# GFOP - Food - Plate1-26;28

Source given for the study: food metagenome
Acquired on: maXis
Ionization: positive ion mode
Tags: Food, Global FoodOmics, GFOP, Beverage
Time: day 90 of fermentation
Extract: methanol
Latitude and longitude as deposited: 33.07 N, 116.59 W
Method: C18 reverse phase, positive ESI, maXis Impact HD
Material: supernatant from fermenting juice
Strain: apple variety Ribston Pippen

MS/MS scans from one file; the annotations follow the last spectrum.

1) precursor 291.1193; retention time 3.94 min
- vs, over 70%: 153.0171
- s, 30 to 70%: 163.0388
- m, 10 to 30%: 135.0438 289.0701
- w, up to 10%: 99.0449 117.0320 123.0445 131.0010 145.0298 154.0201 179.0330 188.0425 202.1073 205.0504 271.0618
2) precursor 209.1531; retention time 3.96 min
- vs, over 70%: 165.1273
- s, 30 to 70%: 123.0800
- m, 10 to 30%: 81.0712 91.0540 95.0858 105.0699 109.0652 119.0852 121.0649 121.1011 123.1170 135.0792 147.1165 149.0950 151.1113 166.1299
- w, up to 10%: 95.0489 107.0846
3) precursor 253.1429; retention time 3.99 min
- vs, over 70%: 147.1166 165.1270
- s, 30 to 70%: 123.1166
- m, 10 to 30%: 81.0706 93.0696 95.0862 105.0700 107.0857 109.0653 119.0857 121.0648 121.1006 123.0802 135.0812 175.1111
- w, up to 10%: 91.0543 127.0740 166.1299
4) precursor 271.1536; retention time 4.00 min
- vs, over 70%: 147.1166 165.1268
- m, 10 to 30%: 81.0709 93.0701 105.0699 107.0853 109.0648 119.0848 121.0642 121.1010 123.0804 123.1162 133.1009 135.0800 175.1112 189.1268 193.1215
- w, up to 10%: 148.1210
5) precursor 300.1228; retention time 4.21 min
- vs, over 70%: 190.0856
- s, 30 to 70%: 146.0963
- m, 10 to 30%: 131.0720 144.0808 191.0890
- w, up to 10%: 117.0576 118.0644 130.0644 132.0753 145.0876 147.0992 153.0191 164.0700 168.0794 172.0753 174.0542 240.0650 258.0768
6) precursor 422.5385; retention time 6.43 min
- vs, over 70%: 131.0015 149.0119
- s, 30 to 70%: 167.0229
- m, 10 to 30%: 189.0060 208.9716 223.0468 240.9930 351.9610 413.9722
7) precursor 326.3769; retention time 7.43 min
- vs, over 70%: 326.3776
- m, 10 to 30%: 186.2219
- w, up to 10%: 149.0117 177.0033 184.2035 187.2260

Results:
1 (291.1193): Likely formula C14H20O5 ([M+Na]+, ion C14H20NaO5+). Another ion of the same compound would help confirm this. Estimated probability 0.90.
Assigned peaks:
  123.0445 = C7H7O2+
  135.0438 = C8H7O2+
  153.0171 = C7H5O4+
  163.0388 = C9H7O3+
2 (209.1531): The ion is C13H21O2+.
Assigned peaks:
  91.0540 = C7H7+
  95.0489 = C6H7O+
  95.0858 = C7H11+
  105.0699 = C8H9+
  107.0846 = C8H11+
  109.0652 = C7H9O+
  119.0852 = C9H11+ loss of C4H10O2
  121.0649 = C8H9O+ loss of C5H12O
  121.1011 = C9H13+ loss of C4H8O2
  123.0800 = C8H11O+ loss of C5H10O
  123.1170 = C9H15+ loss of C4H6O2
  135.0792 = C9H11O+ loss of C4H10O
  147.1165 = C11H15+ loss of C2H6O2
  149.0950 = C10H13O+ loss of C3H8O
  151.1113 = C10H15O+ loss of C3H6O
  165.1273 = C11H17O+ loss of C2H4O
3 (253.1429): The ion is C14H21O4+. Estimated probability 0.99.
Assigned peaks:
  81.0706 = C6H9+
  91.0543 = C7H7+
  93.0696 = C7H9+
  95.0862 = C7H11+
  105.0700 = C8H9+
  107.0857 = C8H11+
  109.0653 = C7H9O+
  119.0857 = C9H11+
  121.0648 = C8H9O+
  121.1006 = C9H13+
  123.0802 = C8H11O+
  123.1166 = C9H15+
  147.1166 = C11H15+
  165.1270 = C11H17O+ loss of C3H4O3
  175.1111 = C12H15O+ loss of C2H6O3
4 (271.1536): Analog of FA 12:2;O2; mass difference +42.0106, +C2H2O. 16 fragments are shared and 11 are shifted. So [M+H]+ of C14H22O5. Treat the relationship as a lead only.
Assigned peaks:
  93.0701 = C7H9+
  105.0699 = C8H9+
  107.0853 = C8H11+
  109.0648 = C7H9O+
  119.0848 = C9H11+
  121.0642 = C8H9O+
  121.1010 = C9H13+
  123.0804 = C8H11O+
  123.1162 = C9H15+
  133.1009 = C10H13+
  135.0800 = C9H11O+
  147.1166 = C11H15+
  165.1268 = C11H17O+
  175.1112 = C12H15O+ loss of C2H8O4
  189.1268 = C13H17O+ loss of CH6O4
  193.1215 = C12H17O2+ loss of C2H6O3
5 (300.1228): Likely formula C17H17NO4 ([M+H]+, ion C17H18NO4+). Estimated probability 0.73.
Assigned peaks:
  118.0644 = C8H8N+
  130.0644 = C9H8N+
  131.0720 = C9H9N+•
  144.0808 = C10H10N+
  146.0963 = C10H12N+
  172.0753 = C11H10NO+
  190.0856 = C11H12NO2+
  258.0768 = C14H12NO4+ loss of C3H6
6 (422.5385): Unknown.
7 (326.3769): The ion is C22H48N+. Class: Organonitrogen compounds.
Assigned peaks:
  186.2219 = C12H28N+
  326.3776 = C22H48N+ (precursor)
